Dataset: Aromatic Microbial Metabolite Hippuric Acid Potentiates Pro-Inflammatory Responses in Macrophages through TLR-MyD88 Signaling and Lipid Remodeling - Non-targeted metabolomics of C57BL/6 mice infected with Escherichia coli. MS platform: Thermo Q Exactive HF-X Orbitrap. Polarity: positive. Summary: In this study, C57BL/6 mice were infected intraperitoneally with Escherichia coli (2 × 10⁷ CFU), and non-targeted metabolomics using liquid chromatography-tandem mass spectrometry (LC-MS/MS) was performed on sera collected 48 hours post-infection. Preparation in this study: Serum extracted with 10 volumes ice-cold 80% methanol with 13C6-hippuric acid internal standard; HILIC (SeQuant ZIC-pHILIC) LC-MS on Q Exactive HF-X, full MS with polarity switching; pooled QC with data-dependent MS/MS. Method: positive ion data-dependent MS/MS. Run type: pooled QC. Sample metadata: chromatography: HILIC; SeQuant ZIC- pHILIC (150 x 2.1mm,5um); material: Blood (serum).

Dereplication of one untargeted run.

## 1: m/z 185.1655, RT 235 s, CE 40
{55.055, 119} "C4H7+"; {70.065, 258} "C4H8N+"; {72.081, 924} "C4H10N+"; {79.055, 113} "C6H7+"; {85.065, 87} "C5H9O+"; {96.081, 112} "C6H10N+ loss of C4H11NO"; {97.077, 206} "C5H9N2+ loss of C5H12O"; {98.097, 203} "C6H12N+ loss of C4H9NO"; {107.086, 108} "C8H11+ loss of C2H10N2O"; {110.050, 122}; {111.054, 276}; {112.100, 129}; {114.092, 1000} "C6H12NO+ loss of C4H9N"; {124.112, 101} "C8H14N+ loss of C2H7NO"; {125.108, 287} "C7H13N2+ loss of C3H8O"; {140.109, 90}; {141.139, 974} "C8H17N2+ loss of C2H4O"; {142.123, 138} "C8H16NO+ loss of C2H5N"; {167.083, 122}; {168.139, 121} "C10H18NO+ loss of NH3"; {185.166, 570} "precursor"
-> Ion formula C10H21N2O+; adduct and structure open. Estimated probability 0.95.

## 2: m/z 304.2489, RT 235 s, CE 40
{58.066, 141}; {69.070, 569} "C5H9+"; {77.052, 66}; {83.086, 98} "C6H11+"; {85.029, 416} "C4H5O2+"; {91.055, 493} "C7H7+"; {111.117, 1000} "C8H15+"; {199.170, 271} "C12H23O2+"; {212.237, 124} "C14H30N+ loss of C2H4O4"
-> Ion formula C16H34NO4+; adduct and structure open. Estimated probability 0.99.

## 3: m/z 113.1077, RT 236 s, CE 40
{51.902, 52}; {70.065, 832} "C4H8N+ loss of C2H5N"; {79.054, 66}; {96.081, 1000} "C6H10N+ loss of NH3"; {109.973, 51}; {113.108, 713} "precursor"
-> Ion formula C6H13N2+; adduct and structure open. Estimated probability 0.99.

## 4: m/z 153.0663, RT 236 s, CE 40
{71.050, 6}; {80.050, 9}; {84.045, 5}; {92.050, 51} "C6H6N+ loss of CH3NO2"; {93.070, 8}; {107.085, 7}; {108.045, 46} "C6H6NO+ loss of CH3NO"; {110.061, 53} "C6H8NO+ loss of HNCO"; {122.024, 16} "C6H4NO2+ loss of CH5N"; {126.055, 18} "C6H8NO2+ loss of HCN"; {136.040, 235} "C7H6NO2+ loss of NH3"; {153.066, 1000} "precursor"
-> N1-Methyl-2-pyridone-5-carboxamide, Cn1cc(C(N)=O)ccc1=O; C7H8N2O2, [M+H]+. No standard was run. Estimated probability 0.95.
Ranked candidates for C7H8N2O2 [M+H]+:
N1-Methyl-2-pyridone-5-carboxamide, Cn1cc(C(N)=O)ccc1=O, p=0.95
other, p=0.05

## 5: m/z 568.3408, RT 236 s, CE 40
{58.066, 11}; {60.081, 116} "C3H10N+"; {71.073, 42}; {79.054, 16}; {86.097, 408} "C5H12N+"; {91.055, 19}; {93.070, 13}; {98.984, 28}; {104.107, 750} "C5H14NO+"; {125.000, 242} "C2H6O4P+"; {184.074, 1000} "C5H15NO4P+"; {227.178, 13}; {227.200, 17}; {258.111, 12}; {267.956, 10}; {304.209, 16}; {420.089, 12}; {550.330, 89} "C30H49NO6P+ loss of H2O"; {568.341, 418} "precursor"
-> lysophosphatidylcholine; LPC 22:6; C30H50NO7P; [M+H]+.

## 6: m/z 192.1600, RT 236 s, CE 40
{56.050, 29} "C3H6N+"; {59.049, 76} "C3H7O+"; {67.078, 18}; {70.065, 35} "C4H8N+"; {81.070, 23} "C6H9+"; {86.060, 26} "C4H8NO+"; {91.054, 23} "C7H7+"; {96.081, 47} "C6H10N+ loss of C3H12O3"; {98.097, 376} "C6H12N+ loss of C3H10O3"; {105.070, 40} "C8H9+ loss of CH13NO3"; {114.091, 35} "C6H12NO+ loss of C3H10O2"; {116.107, 108} "C6H14NO+ loss of C3H8O2"; {119.050, 187}; {133.065, 43}; {146.061, 237}; {156.139, 170} "C9H18NO+ loss of 2 H2O"; {165.138, 45}; {174.056, 30}; {174.149, 562} "C9H20NO2+ loss of H2O"; {192.159, 1000} "precursor"
-> Likely formula C9H21NO3 ([M+H]+, ion C9H22NO3+). Likely class: Organonitrogen compounds. Estimated probability 1.00.
Ranked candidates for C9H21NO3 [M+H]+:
Triisopropanolamine, CC(O)CN(CC(C)O)CC(C)O, p=0.29
other, p=0.71

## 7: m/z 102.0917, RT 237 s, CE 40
{58.065, 177} "C3H8N+ loss of C2H4O"; {59.061, 54}; {60.081, 319} "C3H10N+ loss of C2H2O"; {74.060, 82} "C3H8NO+ loss of C2H4"; {74.097, 215} "C4H12N+ loss of CO"; {82.020, 46}; {84.081, 341} "C5H10N+ loss of H2O"; {102.092, 1000} "precursor"
-> Ion formula C5H12NO+; adduct and structure open. Estimated probability 1.00.

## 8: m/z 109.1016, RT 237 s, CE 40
{64.958, 100}; {67.055, 801} "C5H7+ loss of C3H6"; {81.070, 290} "C6H9+ loss of C2H4"; {109.102, 1000} "precursor"
-> Ion formula C8H13+; adduct and structure open. Possibly formed in the source. Estimated probability 0.94.

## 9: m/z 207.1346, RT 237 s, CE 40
{76.040, 802} "C2H6NO2+"; {89.884, 211}; {105.071, 294}; {107.086, 459}; {162.077, 1000} "C6H12NO4+ loss of C2H7N"
-> Ion formula C8H19N2O4+; adduct and structure open. Estimated probability 0.96.

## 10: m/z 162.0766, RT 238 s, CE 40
{69.034, 109} "C4H5O+ loss of C2H7NO3"; {74.024, 118} "C2H4NO2+ loss of C4H8O2"; {74.060, 21}; {76.040, 1000} "C2H6NO2+ loss of C4H6O2"; {87.044, 231} "C4H7O2+ loss of C2H5NO2"; {98.060, 31} "C5H8NO+ loss of CH2O2 + H2O"; {101.013, 12}; {102.019, 15} "C3H4NO3+ loss of C3H8O"; {102.055, 21} "C4H8NO2+ loss of C2H4O2"; {103.040, 14}; {105.034, 60}; {116.071, 40} "C5H10NO2+ loss of CH2O2"; {120.066, 28}; {126.055, 21} "C6H8NO2+ loss of 2 H2O"; {144.066, 104} "C6H10NO3+ loss of H2O"; {162.078, 75} "precursor"
-> Level 3: related to the [M+H]+ ion of 3-hydroxybutyroyl alanine, CC(O)CC(=O)NC(C)C(=O)O, with -CH2 (-14.0157 Da). That gives C6H11NO4 ([M+H]+). Reads as one CH2 fewer (demethylated form or lower homolog). May be an in-source fragment of 9.

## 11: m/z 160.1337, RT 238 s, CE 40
{55.055, 45} "C4H7+"; {58.066, 31}; {60.081, 60} "C3H10N+"; {72.081, 102} "C4H10N+ loss of C4H8O2"; {86.060, 40}; {87.068, 79}; {87.974, 32}; {88.076, 37}; {97.101, 48} "C7H13+ loss of CH5NO2"; {100.076, 102} "C5H10NO+ loss of C3H8O"; {100.112, 41} "C6H14N+ loss of C2H4O2"; {114.128, 1000} "C7H16N+ loss of CH2O2"; {116.107, 151} "C6H14NO+ loss of C2H4O"; {118.065, 27}; {142.087, 87}; {142.123, 55} "C8H16NO+ loss of H2O"; {145.101, 49}; {160.134, 547} "precursor"
-> Ion formula C8H18NO2+; adduct and structure open. Estimated probability 1.00.

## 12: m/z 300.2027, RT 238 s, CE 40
{81.070, 158} "C6H9+"; {84.081, 104}; {89.060, 1000} "C4H9O2+"; {99.044, 116} "C5H7O2+"; {102.092, 186}; {123.117, 199} "C9H15+"; {133.086, 485} "C6H13O3+"; {143.071, 120} "C7H11O3+"; {152.107, 207} "C9H14NO+"; {177.113, 214}; {189.018, 78}; {193.139, 168}; {198.113, 201} "C10H16NO3+"; {202.107, 179} "C9H16NO4+ loss of C3H14O3"; {206.995, 76}; {212.069, 133}; {216.123, 86} "C10H18NO4+ loss of C2H12O3"; {259.079, 78}; {272.150, 224}; {283.176, 943} "C12H27O7+ loss of NH3"; {300.200, 274} "precursor"
-> Ion formula C12H30NO7+; adduct and structure open. Likely class: Organooxygen compounds. Estimated probability 0.99.

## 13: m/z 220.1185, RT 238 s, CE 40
{57.070, 61} "C4H9+"; {59.049, 48} "C3H7O+"; {67.054, 27} "C5H7+"; {69.070, 49} "C5H9+"; {70.029, 40} "C3H4NO+"; {72.045, 170} "C3H6NO+"; {73.029, 19} "C3H5O2+"; {85.065, 101} "C5H9O+"; {90.055, 1000} "C3H8NO2+"; {95.049, 71} "C6H7O+"; {98.024, 197} "C4H4NO2+"; {100.040, 19} "C4H6NO2+"; {103.076, 91} "C5H11O2+ (piece *C(O)C(C)(C)CO)"; {111.020, 17}; {113.060, 34} "C6H9O2+"; {116.034, 157} "C4H6NO3+ (piece *C(=O)NCCC(=O)O)"; {124.076, 190} "C7H10NO+ loss of C2H8O4"; {142.087, 75} "C7H12NO2+ loss of C2H6O3"; {160.097, 19} "C7H14NO3+ (piece *CNC(=O)C(O)C(C)(C)CO)"; {161.097, 27}; {174.113, 25} "C8H16NO3+ loss of CH2O2"; {184.098, 244} "C9H14NO3+ loss of 2 H2O"; {202.108, 419} "C9H16NO4+ loss of H2O"; {205.159, 61}; {220.118, 711} "precursor"
-> C9H17NO5, seen as [M+H]+. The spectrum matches pantothenic acid, CC(C)(CO)C(O)C(=O)NCCC(=O)O (MSI level 2).

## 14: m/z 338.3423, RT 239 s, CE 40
{55.055, 156} "C4H7+"; {57.070, 250} "C4H9+"; {67.055, 98} "C5H7+"; {69.070, 375} "C5H9+"; {71.086, 112} "C5H11+"; {79.055, 71} "C6H7+"; {81.070, 162} "C6H9+"; {83.086, 305} "C6H11+"; {85.102, 71} "C6H13+"; {86.060, 50} "C4H8NO+"; {93.070, 127} "C7H9+"; {95.086, 166} "C7H11+"; {97.087, 42}; {97.102, 228} "C7H13+"; {109.101, 98} "C8H13+"; {110.989, 41}; {111.081, 58} "C7H11O+"; {111.117, 86} "C8H15+"; {114.092, 79} "C6H12NO+"; {121.101, 108} "C9H13+"; {123.117, 57} "C9H15+"; {135.117, 93} "C10H15+"; {149.132, 61} "C11H17+"; {179.216, 43}; {185.100, 66}; {226.218, 58} "C14H28NO+"; {303.305, 114} "C22H39+ loss of H2O + NH3"; {321.237, 48}; {321.316, 245} "C22H41O+ loss of NH3"; {338.342, 1000} "precursor"
-> [M+H]+ of C22H43NO. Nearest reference: FA 22:1 amide; the fit is partial.

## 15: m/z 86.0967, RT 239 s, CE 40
{56.050, 77} "C3H6N+ loss of C2H6"; {58.065, 165} "C3H8N+ loss of C2H4"; {69.034, 59}; {71.073, 736}; {86.097, 1000} "precursor"
-> Ion formula C5H12N+; adduct and structure open. Possibly formed in the source. Estimated probability 0.98.

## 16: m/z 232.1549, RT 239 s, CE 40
{60.081, 62} "C3H10N+"; {71.049, 15} "C4H7O+"; {85.029, 1000} "C4H5O2+"; {144.102, 27} "C7H14NO2+ loss of C4H8O2"; {173.082, 151} "C8H13O4+ loss of C3H9N"; {232.155, 576} "precursor"
-> Lipid CAR 4:0 (C11H22NO4, [M]+), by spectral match. The spectrum gives chain length, not branching or attachment site.

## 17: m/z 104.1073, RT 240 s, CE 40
{60.081, 169} "C3H10N+ loss of C2H4O"; {86.060, 16}; {88.974, 16}; {104.107, 1000} "precursor"
-> Ion formula C5H14NO+; adduct and structure open. Possibly formed in the source. Estimated probability 1.00.

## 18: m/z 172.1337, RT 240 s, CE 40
{55.055, 118} "C4H7+"; {56.050, 28}; {57.070, 92} "C4H9+"; {58.065, 90}; {59.050, 47} "C3H7O+"; {59.069, 45}; {67.055, 620} "C5H7+"; {69.070, 80} "C5H9+"; {72.081, 39}; {76.040, 44}; {81.070, 98} "C6H9+ loss of C3H9NO2"; {83.086, 41} "C6H11+ loss of C3H7NO2"; {85.029, 123} "C4H5O2+ loss of C5H13N"; {85.066, 43} "C5H9O+ loss of C4H9NO"; {87.056, 32}; {91.054, 39}; {93.070, 55} "C7H9+ loss of C2H9NO2"; {95.086, 73} "C7H11+ loss of C2H7NO2"; {101.060, 49} "C5H9O2+ loss of C4H9N"; {109.102, 1000} "C8H13+ loss of CH5NO2"; {111.044, 79}; {111.081, 59} "C7H11O+ loss of C2H7NO"; {113.035, 44}; {113.060, 30}; {115.095, 37}; {119.086, 70} "C9H11+ loss of 2 H2O + NH3"; {125.107, 66}; {126.093, 118}; {126.111, 488}; {130.062, 28}; {137.097, 41} "C9H13O+ loss of H2O + NH3"; {154.087, 75}; {155.071, 43}; {155.092, 48}; {155.107, 179} "C9H15O2+ loss of NH3"; {155.127, 48}
-> Ion formula C9H18NO2+; adduct and structure open. Estimated probability 1.00.
